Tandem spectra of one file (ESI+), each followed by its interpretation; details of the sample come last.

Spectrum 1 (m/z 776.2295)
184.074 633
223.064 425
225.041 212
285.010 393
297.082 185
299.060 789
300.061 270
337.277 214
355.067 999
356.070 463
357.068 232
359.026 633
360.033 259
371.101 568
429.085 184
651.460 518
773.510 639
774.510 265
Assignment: Not annotated. RT 628 s.

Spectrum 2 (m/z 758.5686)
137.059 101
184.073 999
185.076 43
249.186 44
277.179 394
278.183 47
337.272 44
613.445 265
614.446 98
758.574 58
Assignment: PC 34:2, C42H80NO8P, [M+H]+; phosphatidylcholine by its class-specific fragments. RT 554 s.
Fragment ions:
- 758.574 C42H81NO8P+ precursor
- 613.445 C34H64NO6P+•
- 337.272 C21H37O3+
- 277.179 C17H25O3+
- 184.073 C5H15NO4P+

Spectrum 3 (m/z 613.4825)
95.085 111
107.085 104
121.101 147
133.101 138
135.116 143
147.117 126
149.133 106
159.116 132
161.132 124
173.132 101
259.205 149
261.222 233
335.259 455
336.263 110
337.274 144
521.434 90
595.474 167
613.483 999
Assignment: Composition C39H65O5+; not identified further. Likely class: Glycerolipids. (p = 1.00). RT 574 s.
Fragment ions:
- 613.483 C39H65O5+ precursor
- 595.474 C39H63O4+ (H2O lost)
- 521.434 C36H57O2+ (C3H8O3 lost)
- 337.274 C21H37O3+
- 335.259 C21H35O3+
- 261.222 C18H29O+
- 259.205 C18H27O+
- 173.132 C13H17+
- 161.132 C12H17+
- 149.133 C11H17+
- 147.117 C11H15+
- 135.116 C10H15+
- 133.101 C10H13+
- 121.101 C9H13+
- 107.085 C8H11+
- 95.085 C7H11+

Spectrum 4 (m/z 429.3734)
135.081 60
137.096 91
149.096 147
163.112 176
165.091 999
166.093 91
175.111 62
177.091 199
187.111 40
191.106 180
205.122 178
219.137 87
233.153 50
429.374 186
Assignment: Composition C29H49O2+; not identified further. Likely class: Prenol lipids. (p = 0.96). RT 638 s.
Fragment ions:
- 429.374 C29H49O2+ precursor
- 233.153 C15H21O2+
- 219.137 C14H19O2+
- 205.122 C13H17O2+
- 191.106 C12H15O2+
- 187.111 C13H15O+
- 177.091 C11H13O2+
- 175.111 C12H15O+
- 165.091 C10H13O2+
- 163.112 C11H15O+
- 149.096 C10H13O+
- 137.096 C9H13O+
- 135.081 C9H11O+

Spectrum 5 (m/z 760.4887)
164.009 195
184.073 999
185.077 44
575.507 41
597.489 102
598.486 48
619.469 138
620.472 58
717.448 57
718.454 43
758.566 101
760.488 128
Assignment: Composition C41H72NNaO8P+; not identified further. Likely class: Glycerophospholipids. (p = 0.98). RT 617 s.
Fragment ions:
- 760.488 C41H72NNaO8P+ precursor
- 717.448 C39H67NaO8P+ (C2H5N lost)
- 597.489 C39H65O4+
- 164.009 C2H8NNaO4P+

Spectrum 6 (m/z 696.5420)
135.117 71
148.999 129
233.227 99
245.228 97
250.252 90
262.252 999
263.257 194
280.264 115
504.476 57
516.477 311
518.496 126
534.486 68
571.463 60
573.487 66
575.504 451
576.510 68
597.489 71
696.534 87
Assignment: C40H74NO8+; most likely C40H73NO8 as [M+H]+. No structure assigned. Likely class: Sphingolipids. (p = 0.93). RT 595 s.
Fragment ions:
- 696.534 C40H74NO8+ precursor
- 597.489 C39H65O4+ (CH9NO4 lost)
- 575.504 C37H67O4+
- 573.487 C37H65O4+
- 534.486 C34H64NO3+
- 516.477 C34H62NO2+
- 504.476 C33H62NO2+
- 280.264 C18H34NO+
- 262.252 C18H32N+
- 250.252 C17H32N+
- 233.227 C17H29+
- 135.117 C10H15+

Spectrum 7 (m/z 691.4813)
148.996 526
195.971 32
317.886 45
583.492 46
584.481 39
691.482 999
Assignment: No annotation. RT 679 s.

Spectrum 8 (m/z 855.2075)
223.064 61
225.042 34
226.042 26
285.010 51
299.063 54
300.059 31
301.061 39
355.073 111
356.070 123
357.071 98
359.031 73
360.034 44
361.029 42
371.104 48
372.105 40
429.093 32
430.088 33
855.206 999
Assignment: No annotation. RT 655 s.

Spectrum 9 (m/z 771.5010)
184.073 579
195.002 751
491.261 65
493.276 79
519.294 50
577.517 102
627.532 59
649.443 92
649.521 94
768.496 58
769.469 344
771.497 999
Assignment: Not annotated. RT 603 s.

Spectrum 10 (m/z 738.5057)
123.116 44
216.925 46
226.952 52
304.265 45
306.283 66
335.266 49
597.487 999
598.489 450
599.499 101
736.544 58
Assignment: Lipid: PE 36:5 (C41H72NO8P, [M+H]+). Only the total of carbons and double bonds is known. RT 617 s.
Fragment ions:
- 597.487 C39H65O4+
- 123.116 C9H15+

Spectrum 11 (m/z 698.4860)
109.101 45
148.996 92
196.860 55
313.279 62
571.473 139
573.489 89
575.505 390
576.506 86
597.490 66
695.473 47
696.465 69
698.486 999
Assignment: No confident match or formula. RT 644 s.

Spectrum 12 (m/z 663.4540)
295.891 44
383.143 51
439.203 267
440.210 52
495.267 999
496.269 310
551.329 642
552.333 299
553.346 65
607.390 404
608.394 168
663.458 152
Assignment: Tris(2,4-di-tert-butylphenyl)phosphate, C42H63O4P, [M+H]+, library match (level 2). SMILES CC(C)(C)c1ccc(OP(=O)(Oc2ccc(C(C)(C)C)cc2C(C)(C)C)Oc2ccc(C(C)(C)C)cc2C(C)(C)C)c(C(C)(C)C)c1. Compound class: Organic phosphoric acids and derivatives. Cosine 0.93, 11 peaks. RT 704 s.
Fragment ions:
- 607.390 C38H56O4P+ (C4H8 lost)
- 551.329 C34H48O4P+
- 495.267 C30H40O4P+
- 439.203 C26H32O4P+

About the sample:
Organism: Solanum lycopersicum
Acquired on: maXis
Run details: setting: Grocery Store; strain: cherry tomato; time: day 4; organic: yes; material: tomato fruit; method: C18 reverse phase, positive ESI, maXis Impact; treatment: fresh; extract: ethanol-water (19:1)
Data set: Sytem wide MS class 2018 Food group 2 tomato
Tags: tomato, food, GFOP
